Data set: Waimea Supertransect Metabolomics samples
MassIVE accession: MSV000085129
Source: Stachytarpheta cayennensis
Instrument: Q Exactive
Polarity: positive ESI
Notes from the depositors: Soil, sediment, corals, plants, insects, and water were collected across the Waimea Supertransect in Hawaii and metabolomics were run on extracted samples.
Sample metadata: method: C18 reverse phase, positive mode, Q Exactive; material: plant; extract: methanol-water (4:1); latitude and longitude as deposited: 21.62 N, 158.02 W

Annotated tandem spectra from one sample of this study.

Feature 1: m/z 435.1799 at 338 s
111.0806, 191 = C7H11O+; 159.1171, 116 = C12H15+; 173.0233, 139;
173.0960, 457 = C12H13O+; 173.1330, 171 = C13H17+; 174.1036, 123 = C12H14O+•;
184.1244, 149 = C14H16+•; 185.1330, 344 = C14H17+; 187.1117, 885 = C13H15O+;
188.1197, 335 = C13H16O+•; 191.0342, 195 = C10H7O4+; 197.0964, 100 = C14H13O+;
201.0910, 115 = C13H13O2+; 201.1273, 131 = C14H17O+; 202.0986, 177 = C13H14O2+•;
202.1352, 897 = C14H18O+•; 205.0494, 831 = C11H9O4+; 211.1116, 132 = C15H15O+;
212.1191, 458 = C15H16O+•; 213.1274, 394 = C15H17O+; 215.1069, 212 = C14H15O2+;
229.0469, 109; 229.1227, 157 = C15H17O2+; 230.1301, 984 = C15H18O2+•;
286.1364, 93; 301.1587, 143 = C22H21O+; 314.1291, 217;
329.1538, 308 = C23H21O2+; 342.1251, 144 = C23H18O3+•; 357.1482, 404 = C24H21O3+ (C2H6O3 lost);
370.1187, 107; 375.1568, 90; 385.1432, 545 = C25H21O4+ (CH6O2 lost);
389.1753, 208 = C25H25O4+ (CH2O2 lost); 417.1700, 1000 = C26H25O5+ (H2O lost); 435.1809, 93 = C26H27O6+ precursor
-> Composition C26H27O6+; not identified further. (p = 0.99)

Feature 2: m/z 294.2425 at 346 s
79.0548, 211 = C6H7+; 81.0341, 199 = C5H5O+; 81.0704, 270 = C6H9+;
83.0497, 88 = C5H7O+; 83.0861, 93 = C6H11+; 91.0546, 104 = C7H7+;
93.0703, 342 = C7H9+; 95.0497, 251 = C6H7O+; 95.0861, 142 = C7H11+;
97.1015, 153 = C7H13+; 105.0702, 195 = C8H9+; 107.0858, 421 = C8H11+;
109.0651, 70 = C7H9O+; 109.1015, 163 = C8H13+; 119.0859, 120 = C9H11+;
121.1014, 119 = C9H13+; 123.1168, 98 = C9H15+; 125.0962, 206 = C8H13O+;
133.1012, 214 = C10H13+; 135.0804, 217 = C9H11O+; 135.1167, 155 = C10H15+;
142.1226, 82 = C8H16NO+; 147.1167, 177 = C11H15+; 149.1324, 104 = C11H17+;
151.1117, 432 = C10H15O+; 152.1068, 102 = C9H14NO+; 153.0909, 177 = C9H13O2+;
161.1323, 142 = C12H17+; 165.1271, 111 = C11H17O+; 170.1174, 880 = C9H16NO2+;
175.1484, 90 = C13H19+; 231.2102, 137 = C17H27+ (CH5NO2 lost); 241.1945, 111 = C18H25+ (2 H2O + NH3 lost);
259.2063, 119 = C18H27O+ (H2O + NH3 lost); 277.2160, 1000 = C18H29O2+ (NH3 lost); 294.2435, 115 = C18H32NO2+ precursor
-> Composition C18H32NO2+; not identified further. (p = 0.98)

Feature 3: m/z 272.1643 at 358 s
90.0554, 45 = C3H8NO2+; 187.1115, 174 = C13H15O+ (C4H7NO lost); 197.1202, 55;
201.1275, 283 = C14H17O+ (C3H5NO lost); 212.1431, 99 = C15H18N+ (C2H4O2 lost); 213.1273, 203 = C15H17O+ (C2H5NO lost);
215.1304, 122 = C14H17NO+•; 230.1538, 1000 = C15H20NO+ (C2H2O lost); 257.1406, 158 = C16H19NO2+•;
272.1653, 234 = C17H22NO2+ precursor
-> Composition C17H22NO2+; not identified further. (p = 0.99)

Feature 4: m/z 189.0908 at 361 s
91.0546, 120 = C7H7+ (C5H6O2 lost); 105.0701, 79 = C8H9+ (C4H4O2 lost); 117.0700, 417 = C9H9+ (C3H4O2 lost);
128.0621, 57; 130.0777, 64; 143.0854, 212 = C11H11+ (CH2O2 lost);
145.1011, 1000 = C11H13+ (CO2 lost); 171.0803, 472 = C12H11O+ (H2O lost); 189.0907, 116 = C12H13O2+ precursor
-> Composition C12H13O2+; not identified further. (p = 1.00)

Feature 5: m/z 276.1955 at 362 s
79.0553, 44 = C6H7+; 81.0706, 74 = C6H9+; 91.0547, 96 = C7H7+;
95.0861, 42 = C7H11+; 97.0651, 48 = C6H9O+; 99.9874, 74;
105.0704, 114 = C8H9+; 106.0738, 63; 117.0700, 179 = C9H9+;
119.0858, 97 = C9H11+; 129.0701, 146 = C10H9+; 131.0852, 155 = C10H11+;
133.1016, 60 = C10H13+; 134.1049, 49; 143.0856, 561 = C11H11+;
145.1011, 1000 = C11H13+; 147.0799, 147 = C10H11O+; 152.9473, 43;
157.1012, 196 = C12H13+; 171.0803, 208; 175.0753, 109 = C11H11O2+;
185.1323, 649 = C14H17+ (C3H9NO2 lost); 189.0913, 112 = C12H13O2+ (C5H13N lost); 203.1430, 318 = C14H19O+ (C3H7NO lost);
211.9842, 44; 213.1278, 102 = C15H17O+ (C2H9NO lost); 231.1382, 48 = C15H19O2+ (C2H7N lost)
-> Composition C17H26NO2+; not identified further. (p = 0.99)

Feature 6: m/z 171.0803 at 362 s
88.9531, 388; 89.0713, 47; 100.1124, 70;
115.0543, 56 = C9H7+ (C3H4O lost); 128.0621, 799 = C10H8+•; 141.0701, 49 = C11H9+ (CH2O lost);
143.0854, 1000 = C11H11+ (CO lost); 145.0646, 51 = C10H9O+ (C2H2 lost); 161.0962, 49;
171.0802, 756 = C12H11O+ precursor
-> Composition C12H11O+; not identified further. (p = 1.00)

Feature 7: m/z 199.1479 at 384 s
79.0544, 24 = C6H7+; 91.0547, 28 = C7H7+; 92.0580, 32;
93.0702, 29 = C7H9+; 105.0702, 40 = C8H9+ (C7H10 lost); 106.9922, 34;
110.0852, 20; 115.9643, 29; 116.9614, 26;
121.1011, 34 = C9H13+ (C6H6 lost); 125.0026, 35; 128.0621, 26;
129.0697, 37 = C10H9+ (C5H10 lost); 140.0471, 32; 142.0780, 50 = C11H10+•;
143.0852, 123 = C11H11+ (C4H8 lost); 155.0854, 42 = C12H11+ (C3H8 lost); 156.0931, 126 = C12H12+•;
157.1015, 308 = C12H13+ (C3H6 lost); 158.0032, 31; 158.1534, 122;
169.1013, 71 = C13H13+ (C2H6 lost); 170.1095, 83 = C13H14+•; 171.1166, 421 = C13H15+ (C2H4 lost);
184.1246, 335 = C14H16+•; 199.1481, 1000 = C15H19+ precursor
-> Composition C15H19+; not identified further. (p = 1.00)

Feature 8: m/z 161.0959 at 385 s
79.0547, 44 = C6H7+ (C5H6O lost); 81.0702, 25 = C6H9+ (C5H4O lost); 91.0547, 70 = C7H7+ (C4H6O lost);
93.0704, 40 = C7H9+ (C4H4O lost); 105.0702, 309 = C8H9+ (C3H4O lost); 107.0493, 24 = C7H7O+ (C4H6 lost);
117.0697, 23 = C9H9+ (C2H4O lost); 119.0858, 171 = C9H11+ (C2H2O lost); 119.9578, 24;
121.0656, 25 = C8H9O+ (C3H4 lost); 121.8770, 18; 128.0622, 39 = C10H8+•;
128.9509, 21; 131.0855, 39 = C10H11+ (CH2O lost); 133.0649, 76 = C9H9O+ (C2H4 lost);
133.1014, 311 = C10H13+ (CO lost); 143.0854, 87 = C11H11+ (H2O lost); 146.0726, 116 = C10H10O+•;
161.0961, 1000 = C11H13O+ precursor
-> Composition C11H13O+; not identified further. (p = 1.00)

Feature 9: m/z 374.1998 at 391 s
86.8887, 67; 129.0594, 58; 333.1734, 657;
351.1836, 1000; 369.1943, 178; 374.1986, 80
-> Unassigned.

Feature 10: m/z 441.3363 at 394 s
81.0704, 86 = C6H9+; 93.0705, 79 = C7H9+; 95.0860, 115 = C7H11+;
105.0705, 52 = C8H9+; 107.0857, 117 = C8H11+; 109.1016, 119 = C8H13+;
119.0856, 117 = C9H11+; 121.1015, 79 = C9H13+; 123.1168, 57 = C9H15+;
133.1013, 128 = C10H13+; 135.1169, 147 = C10H15+; 147.1169, 98 = C11H15+;
149.1322, 73 = C11H17+; 159.1170, 91 = C12H15+; 161.1326, 98 = C12H17+;
163.1492, 76 = C12H19+; 171.1168, 61 = C13H15+; 173.0972, 49 = C12H13O+;
173.1330, 145 = C13H17+; 189.1634, 86 = C14H21+; 191.1786, 79;
199.1118, 111 = C14H15O+; 201.1281, 143 = C14H17O+; 201.1640, 60 = C15H21+;
203.1796, 136 = C15H23+; 207.1750, 55 = C14H23O+; 215.1436, 204 = C15H19O+;
219.1377, 65 = C14H19O2+; 269.1900, 115 = C19H25O+; 281.1895, 81 = C20H25O+;
309.1100, 51; 309.1621, 55; 359.2997, 63;
405.3160, 351 = C29H41O+ (2 H2O lost); 423.3253, 504 = C29H43O2+ (H2O lost); 441.3359, 1000 = C29H45O3+ precursor
-> Ion C29H45O3+, likely [M+H]+ of C29H44O3; structure open. Class: Prenol lipids. (p = 0.82)

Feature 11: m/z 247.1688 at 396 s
107.0859, 47 = C8H11+; 119.0855, 76 = C9H11+; 124.0870, 545;
131.0856, 40 = C10H11+; 133.1012, 61 = C10H13+; 145.1012, 104 = C11H13+;
159.1169, 77 = C12H15+ (C4H8O2 lost); 201.1637, 1000 = C15H21+ (CH2O2 lost); 247.1689, 153 = C16H23O2+ precursor
-> Composition C16H23O2+; not identified further. Another ion of the same compound would help confirm this. (p = 0.92)

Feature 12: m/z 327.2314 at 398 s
77.0053, 52; 81.0705, 117 = C6H9+; 93.0704, 76 = C7H9+;
95.0164, 78; 95.0859, 158 = C7H11+; 105.0703, 47 = C8H9+;
107.0857, 128 = C8H11+; 119.0856, 154 = C9H11+; 121.1014, 99 = C9H13+;
123.1174, 55 = C9H15+; 131.0860, 89 = C10H11+; 133.1021, 70 = C10H13+;
135.1173, 63 = C10H15+; 143.0852, 48 = C11H11+; 145.1010, 93 = C11H13+;
149.1324, 89 = C11H17+; 156.0700, 47; 159.1169, 215 = C12H15+;
159.1843, 45; 161.1320, 50 = C12H17+; 163.0760, 53 = C10H11O2+;
169.2104, 48; 173.1324, 245 = C13H17+; 175.1480, 79 = C13H19+;
185.1328, 106 = C14H17+; 187.1480, 85 = C14H19+; 199.1477, 152 = C15H19+;
211.1482, 94 = C16H19+; 217.1219, 46 = C14H17O2+; 225.1629, 191;
234.1645, 73; 245.1538, 177 = C16H21O2+ (C6H10 lost); 266.7494, 49;
281.2260, 917 = C21H29+ (CH2O2 lost); 327.2318, 1000 = C22H31O2+ precursor
-> Composition C22H31O2+; not identified further. (p = 0.99)

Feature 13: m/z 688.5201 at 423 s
85.1017, 146 = C6H13+; 87.0446, 105 = C4H7O2+; 89.0602, 1000 = C4H9O2+;
117.0914, 112 = C6H13O2+; 133.0859, 441 = C6H13O3+; 177.1121, 133 = C8H17O4+
-> Ion C34H74NO12+, likely [M+NH4]+ of C34H70O12; structure open. Class: Organooxygen compounds. (p = 0.98).
Possible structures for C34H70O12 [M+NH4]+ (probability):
CCCCCCCCCCCCOCCOCCOCCOCCOCCOCCOCCOCCOCCOCCOCCO, p=0.46
CCCCCCCCCCOCC(C)OCC(C)OCCOCCOCCOCCOCCOCCOCCOCCOCCO (in silico), p=0.06
none of these, p=0.48

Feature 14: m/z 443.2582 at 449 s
90.9771, 99; 119.0855, 48 = C9H11+; 131.0855, 80 = C10H11+;
133.1012, 40 = C10H13+; 145.1011, 96 = C11H13+; 157.1012, 94 = C12H13+;
158.1091, 88; 159.0805, 44 = C11H11O+; 159.1168, 101 = C12H15+;
171.1167, 49 = C13H15+; 173.1324, 384 = C13H17+; 183.1168, 130 = C14H15+;
185.1327, 82 = C14H17+; 187.1115, 365 = C13H15O+; 199.1482, 82 = C15H19+;
201.1271, 583 = C14H17O+; 211.1123, 73 = C15H15O+; 213.1277, 136 = C15H17O+;
215.1427, 80 = C15H19O+; 227.1426, 183 = C16H19O+; 229.1220, 1000 = C15H17O2+;
305.1875, 52; 323.2009, 57 = C22H27O2+; 443.2599, 119 = C30H35O3+ precursor
-> Ion formula probably C30H35O3+. Another ion of the same compound would help confirm this. (p = 0.81)

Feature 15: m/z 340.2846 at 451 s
79.0547, 15 = C6H7+; 81.0704, 112 = C6H9+; 83.0499, 13 = C5H7O+;
83.0862, 112 = C6H11+; 91.0547, 20 = C7H7+; 93.0703, 30 = C7H9+;
95.0860, 102 = C7H11+; 97.1015, 110 = C7H13+; 105.0707, 18 = C8H9+;
107.0858, 26 = C8H11+; 109.1018, 70 = C8H13+; 111.1173, 36 = C8H15+;
119.0858, 27 = C9H11+; 121.1014, 37 = C9H13+; 123.1170, 24 = C9H15+;
125.0961, 15 = C8H13O+; 128.1438, 15 = C8H18N+; 133.1012, 48 = C10H13+;
135.1178, 22 = C10H15+; 137.0965, 24 = C9H13O+; 142.1592, 110 = C9H20N+;
147.1171, 41 = C11H15+; 149.1329, 31 = C11H17+; 154.1229, 37 = C9H16NO+;
161.1322, 58 = C12H17+; 172.1329, 41 = C9H18NO2+; 184.1709, 15 = C11H22NO+;
245.2267, 57 = C18H29+ (C2H9NO3 lost); 262.2531, 18 = C18H32N+ (C2H6O3 lost); 263.2364, 123 = C18H31O+ (C2H7NO2 lost);
280.2635, 141 = C18H34NO+ (C2H4O2 lost); 298.2739, 240 = C18H36NO2+ (C2H2O lost); 322.2744, 52 = C20H36NO2+ (H2O lost);
340.2844, 1000 = C20H38NO3+ precursor
-> Composition C20H38NO3+; not identified further. (p = 1.00)

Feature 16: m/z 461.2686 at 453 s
93.0704, 110 = C7H9+; 105.0703, 209 = C8H9+; 119.0856, 269 = C9H11+;
129.0701, 100 = C10H9+; 131.0854, 251 = C10H11+; 133.1012, 106 = C10H13+;
143.0858, 171 = C11H11+; 145.1011, 205 = C11H13+; 147.0799, 112 = C10H11O+;
157.1009, 353 = C12H13+; 158.1093, 91 = C12H14+•; 159.1173, 155 = C12H15+;
171.1171, 166 = C13H15+; 173.0961, 287 = C12H13O+; 173.1326, 392 = C13H17+;
183.1178, 113 = C14H15+; 185.0963, 245 = C13H13O+; 185.1326, 136 = C14H17+;
186.1046, 120 = C13H14O+•; 187.1119, 246 = C13H15O+; 189.0912, 134 = C12H13O2+;
195.1171, 85 = C15H15+; 197.1329, 126 = C15H17+; 198.1041, 149 = C14H14O+•;
199.1115, 125 = C14H15O+; 200.1196, 323 = C14H16O+•; 201.1272, 895 = C14H17O+;
202.1354, 150 = C14H18O+•; 213.1272, 634 = C15H17O+; 215.1429, 360 = C15H19O+;
239.1802, 85 = C18H23+; 243.1385, 200 = C16H19O2+; 309.1933, 87;
415.2652, 90 = C29H35O2+ (CH2O2 lost); 443.2590, 202 = C30H35O3+ (H2O lost); 461.2681, 1000 = C30H37O4+ precursor
-> Ion formula probably C30H37O4+. (p = 0.89)

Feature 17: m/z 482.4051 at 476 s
85.1017, 170 = C6H13+; 89.0602, 1000; 97.1015, 40 = C7H13+;
117.0917, 60 = C6H13O2+; 133.0860, 542; 177.1122, 118;
223.0636, 125; 225.0421, 65; 225.0614, 102;
227.0423, 57; 271.2635, 88; 283.0502, 48;
283.1753, 127 = C12H27O7+; 299.0603, 83; 301.0596, 161;
309.1920, 74; 357.0669, 80; 465.3773, 134
-> Ion C25H56NO7+, likely [M+NH4]+ of C25H52O7; structure open. Class: Organooxygen compounds. (p = 0.93).
Possible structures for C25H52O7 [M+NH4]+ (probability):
CCCCCCCCCCCCCOCCOCCOCCOCCOCCOCCO, p=0.30
CC(C)CCCCCCCCCCOCCOCCOCCOCCOCCOCCO, p=0.09
none of these, p=0.61

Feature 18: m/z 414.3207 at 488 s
84.0449, 517 = C4H6NO+; 95.0863, 41 = C7H11+; 102.0553, 302 = C4H8NO2+;
130.0499, 1000 = C5H8NO3+; 148.0603, 932 = C5H10NO4+
-> [M+H]+ of Glu-C18:0 (C23H43NO5); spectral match. CCCCCCCCCCCCCCCCCC(=O)NC(CCC(=O)O)C(=O)O Chain isomers are possible.
